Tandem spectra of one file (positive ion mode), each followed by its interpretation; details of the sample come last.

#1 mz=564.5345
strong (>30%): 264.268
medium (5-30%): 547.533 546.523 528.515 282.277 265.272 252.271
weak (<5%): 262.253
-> Cer 18:1;O2/18:1, C36H69NO3, [M+H]+; ceramide by its class-specific fragments. Double-bond positions are not determined. RT 560 s.
Peak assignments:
264.268 C18H34N+
282.277 C18H36NO+
546.523 C36H68NO2+

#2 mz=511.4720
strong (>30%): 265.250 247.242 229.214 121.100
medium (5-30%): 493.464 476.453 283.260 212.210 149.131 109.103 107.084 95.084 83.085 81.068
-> The ion is C32H63O4+. Likely class: Fatty Acyls. Estimated probability 1.00. RT 576 s.
Peak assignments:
83.085 C6H11+
107.084 C8H11+
121.100 C9H13+
149.131 C11H17+
229.214 C14H29O2+
265.250 C18H33O+
283.260 C18H35O2+

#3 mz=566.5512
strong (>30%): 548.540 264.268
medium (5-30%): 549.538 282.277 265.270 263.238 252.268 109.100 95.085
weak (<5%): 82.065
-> Level 3: Cer 18:1;O2/18:0 | C36H71NO3 | [M+H]+. RT 600 s.
Peak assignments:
82.065 C5H8N+
95.085 C7H11+
109.100 C8H13+
252.268 C17H34N+
264.268 C18H34N+
282.277 C18H36NO+

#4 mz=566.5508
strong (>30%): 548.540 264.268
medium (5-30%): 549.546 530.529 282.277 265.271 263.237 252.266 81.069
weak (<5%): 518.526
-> ceramide; Cer 18:1;O2/18:0; C36H71NO3; [M+H]+. RT 601 s.
Peak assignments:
81.069 C6H9+
252.266 C17H34N+
282.277 C18H36NO+
518.526 C35H68NO+

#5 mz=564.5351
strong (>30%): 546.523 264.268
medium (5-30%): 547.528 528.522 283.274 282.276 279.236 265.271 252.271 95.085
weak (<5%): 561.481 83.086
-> Head-group and chain ions give ceramide: Cer 18:1;O2/18:1, C36H69NO3, [M+H]+. RT 563 s.
Peak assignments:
95.085 C7H11+
264.268 C18H34N+
282.276 C18H36NO+
546.523 C36H68NO2+

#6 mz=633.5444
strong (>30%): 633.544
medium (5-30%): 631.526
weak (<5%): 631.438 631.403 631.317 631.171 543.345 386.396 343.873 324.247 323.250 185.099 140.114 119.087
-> Unknown. RT 588 s.

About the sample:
Sample origin: Homo sapiens
MS platform: maXis
Preparation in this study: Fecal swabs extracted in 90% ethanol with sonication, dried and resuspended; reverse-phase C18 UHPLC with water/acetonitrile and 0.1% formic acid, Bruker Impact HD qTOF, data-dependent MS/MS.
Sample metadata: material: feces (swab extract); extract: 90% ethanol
Data set: AMG 500 09202016
Keywords: Fecal, American Gut, Vegetarian, Carnivore
Accession: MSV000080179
